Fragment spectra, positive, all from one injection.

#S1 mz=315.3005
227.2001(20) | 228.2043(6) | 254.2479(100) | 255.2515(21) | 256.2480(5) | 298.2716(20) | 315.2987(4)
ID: Ion C18H39N2O2+, likely [M+H]+ of C18H38N2O2; structure open. Retention time: 400 s.
Peaks: 315.2987 C18H39N2O2+ precursor; 298.2716 C18H36NO2+; 254.2479 C16H32NO+; 227.2001 C14H27O2+
Candidates for C18H38N2O2 [M+H]+, with the chance of each: N-[2-(2-hydroxyethylamino)ethyl]tetradecanamide, CCCCCCCCCCCCCC(=O)NCCNCCO, p=30%; N-(2-aminoethyl)-N-(2-hydroxyethyl)tetradecanamide, CCCCCCCCCCCCCC(=O)N(CCN)CCO, p=7%; none of these, p=63%

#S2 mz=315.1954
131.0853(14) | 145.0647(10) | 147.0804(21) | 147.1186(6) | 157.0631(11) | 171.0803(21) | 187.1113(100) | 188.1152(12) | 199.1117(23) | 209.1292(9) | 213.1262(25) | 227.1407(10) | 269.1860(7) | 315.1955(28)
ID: Neutral formula C20H26O3 ([M+H]+); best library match 1,4a-dimethyl-9-oxo-7-propan-2-yl-3,4,10,10a-tetrahydro-2H-phenanthrene-1-carboxylic acid, SMILES CC(C)c1ccc2c(c1)C(=O)CC1C(C)(C(=O)O)CCCC21C. Belongs to Lipids and lipid-like molecules / Prenol lipids. Retention time: 434 s.
Peaks: 315.1955 C20H27O3+ precursor; 227.1407 C16H19O+; 213.1262 C15H17O+; 199.1117 C14H15O+; 187.1113 C13H15O+; 171.0803 C12H11O+; 157.0631 C11H9O+; 147.0804 C10H11O+; 145.0647 C10H9O+; 131.0853 C10H11+

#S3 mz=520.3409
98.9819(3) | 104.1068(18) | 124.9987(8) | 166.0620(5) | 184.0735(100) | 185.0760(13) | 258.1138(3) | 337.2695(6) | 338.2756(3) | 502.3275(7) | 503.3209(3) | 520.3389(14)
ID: [M+H]+ of LPC 18:2, C26H50NO7P (rule-based lipid annotation). Double-bond position and branching are not determined. Retention time: 438 s.
Peaks: 520.3389 C26H51NO7P+ precursor; 502.3275 C26H49NO6P+; 337.2695 C21H37O3+; 166.0620 C5H13NO3P+; 124.9987 C2H6O4P+; 104.1068 C5H14NO+

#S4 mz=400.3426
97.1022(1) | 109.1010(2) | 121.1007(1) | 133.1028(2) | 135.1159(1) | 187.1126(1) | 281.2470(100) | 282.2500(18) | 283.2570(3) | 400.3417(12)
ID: Ion C23H46NO4+, likely [M]+ of C23H46NO4; structure open. Retention time: 446 s.
Peaks: 400.3417 C23H46NO4+ precursor; 281.2470 C18H33O2+
Candidates for C23H46NO4 [M]+, with the chance of each: CCCCCCC=CCCCCCCCC(=O)OCC[N+](C)(CCO)CCO, p=25%; 2-[(3S)-3-acetyloxyhexadecanoyl]oxyethyl-trimethylazanium, CCCCCCCCCCCCCC(CC(=O)OCC[N+](C)(C)C)OC(C)=O, p=9%; none of these, p=66%

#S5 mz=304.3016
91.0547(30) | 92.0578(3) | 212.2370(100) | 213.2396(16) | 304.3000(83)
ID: [M]+ of C21H38N: Benzododecinium, CCCCCCCCCCCC[N+](C)(C)Cc1ccccc1, or an isomer much like it. Likely class: Benzene and substituted derivatives. Retention time: 449 s.
Peaks: 304.3000 C21H38N+ precursor; 212.2370 C14H30N+; 91.0547 C7H7+
Candidates for C21H38N [M]+, with the chance of each: Benzododecinium, CCCCCCCCCCCC[N+](C)(C)Cc1ccccc1, p=97%; none of these, p=3%

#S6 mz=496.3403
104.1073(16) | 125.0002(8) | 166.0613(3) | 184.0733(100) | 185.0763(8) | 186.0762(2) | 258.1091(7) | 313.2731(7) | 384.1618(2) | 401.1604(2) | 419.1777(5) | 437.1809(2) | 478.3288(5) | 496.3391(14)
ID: [M+H]+ of LPC 16:0, C24H50NO7P (rule-based lipid annotation). Retention time: 453 s.
Peaks: 496.3391 C24H51NO7P+ precursor; 478.3288 C24H49NO6P+; 313.2731 C19H37O3+; 125.0002 C2H6O4P+; 104.1073 C5H14NO+

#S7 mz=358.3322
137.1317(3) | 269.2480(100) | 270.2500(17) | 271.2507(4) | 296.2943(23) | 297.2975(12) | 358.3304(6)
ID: The ion is C21H44NO3+. Likely class: Fatty Acyls. Retention time: 458 s.
Peaks: 358.3304 C21H44NO3+ precursor; 296.2943 C19H38NO+; 269.2480 C17H33O2+

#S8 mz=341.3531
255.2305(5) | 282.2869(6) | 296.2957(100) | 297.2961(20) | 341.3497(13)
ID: Ion C21H45N2O+, likely [M+H]+ of C21H44N2O; structure open. Likely class: Fatty Acyls. Retention time: 459 s.
Peaks: 341.3497 C21H45N2O+ precursor; 296.2957 C19H38NO+
Candidates for C21H44N2O [M+H]+, with the chance of each: N-[3-(dimethylamino)propyl]hexadecanamide, CCCCCCCCCCCCCCCC(=O)NCCCN(C)C, p=21%; N-[2-(dimethylamino)ethyl]-N-methylhexadecanamide, CCCCCCCCCCCCCCCC(=O)N(C)CCN(C)C, p=5%; N-[2-(dimethylamino)ethyl]heptadecanamide, CCCCCCCCCCCCCCCCC(=O)NCCN(C)C, p=4%; none of these, p=70%

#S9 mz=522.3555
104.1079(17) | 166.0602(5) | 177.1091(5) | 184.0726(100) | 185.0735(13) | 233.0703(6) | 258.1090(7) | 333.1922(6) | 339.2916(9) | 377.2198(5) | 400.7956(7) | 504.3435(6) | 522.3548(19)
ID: Lipid: LPC 18:1 (C26H52NO7P, [M+H]+). Double-bond position and branching are not determined. Retention time: 466 s.
Peaks: 522.3548 C26H53NO7P+ precursor; 504.3435 C26H51NO6P+; 258.1090 C8H21NO6P+; 184.0726 C5H15NO4P+; 104.1079 C5H14NO+

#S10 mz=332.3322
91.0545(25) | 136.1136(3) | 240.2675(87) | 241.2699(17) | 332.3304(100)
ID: [M]+ of C23H42N: Benzyl-dimethyl-tetradecylammonium, CCCCCCCCCCCCCC[N+](C)(C)Cc1ccccc1, or an isomer much like it. Likely class: Benzene and substituted derivatives. Retention time: 491 s.
Peaks: 332.3304 C23H42N+ precursor; 240.2675 C16H34N+; 91.0545 C7H7+
Candidates for C23H42N [M]+, with the chance of each: Benzyl-dimethyl-tetradecylammonium, CCCCCCCCCCCCCC[N+](C)(C)Cc1ccccc1, p=97%; none of these, p=3%

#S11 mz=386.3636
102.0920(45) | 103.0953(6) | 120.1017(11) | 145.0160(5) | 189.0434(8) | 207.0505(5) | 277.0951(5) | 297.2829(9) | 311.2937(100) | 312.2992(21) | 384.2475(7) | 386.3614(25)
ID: Ion C23H48NO3+, likely [M+H]+ of C23H47NO3; structure open. Likely class: Fatty Acyls. Retention time: 522 s.
Peaks: 386.3614 C23H48NO3+ precursor; 311.2937 C20H39O2+; 120.1017 C5H14NO2+; 102.0920 C5H12NO+
Candidates for C23H47NO3 [M+H]+, with the chance of each: 2-[2-hydroxyethyl(methyl)amino]ethyl octadecanoate, CCCCCCCCCCCCCCCCCC(=O)OCCN(C)CCO, p=27%; none of these, p=73%

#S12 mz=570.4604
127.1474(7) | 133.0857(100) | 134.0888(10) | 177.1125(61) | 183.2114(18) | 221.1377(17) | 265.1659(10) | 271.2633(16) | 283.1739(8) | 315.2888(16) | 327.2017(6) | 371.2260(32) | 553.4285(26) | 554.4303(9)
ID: Ion C29H64NO9+, likely [M+NH4]+ of C29H60O9; structure open. Likely class: Organooxygen compounds. Retention time: 532 s.
Peaks: 553.4285 C29H61O9+; 371.2260 C16H35O9+; 327.2017 C14H31O8+; 283.1739 C12H27O7+; 271.2633 C17H35O2+; 265.1659 C12H25O6+; 221.1377 C10H21O5+; 183.2114 C13H27+; 133.0857 C6H13O3+; 127.1474 C9H19+
Candidates for C29H60O9 [M+NH4]+, with the chance of each: CCCCCCCCCCCCCOCCOCCOCCOCCOCCOCCOCCOCCO, p=28%; CC(C)CCCCCCCCCCOCCOCCOCCOCCOCCOCCOCCOCCO, p=10%; none of these, p=62%

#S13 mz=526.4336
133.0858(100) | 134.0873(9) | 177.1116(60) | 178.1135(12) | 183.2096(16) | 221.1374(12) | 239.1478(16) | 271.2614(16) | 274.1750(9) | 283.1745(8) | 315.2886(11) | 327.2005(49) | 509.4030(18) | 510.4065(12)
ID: Ion C27H60NO8+, likely [M+NH4]+ of C27H56O8; structure open. Likely class: Organooxygen compounds. Retention time: 534 s.
Peaks: 509.4030 C27H57O8+; 327.2005 C14H31O8+; 283.1745 C12H27O7+; 271.2614 C17H35O2+; 239.1478 C10H23O6+; 183.2096 C13H27+
Candidates for C27H56O8 [M+NH4]+, with the chance of each: CCCCCCCCCCCCCOCCOCCOCCOCCOCCOCCOCCO, p=23%; CC(C)CCCCCCCCCCOCCOCCOCCOCCOCCOCCOCCO, p=15%; none of these, p=62%

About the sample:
Species named by the depositors: Homo sapiens
Instrument: maXis
Run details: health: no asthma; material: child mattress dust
Study: Mattress Dust
Repository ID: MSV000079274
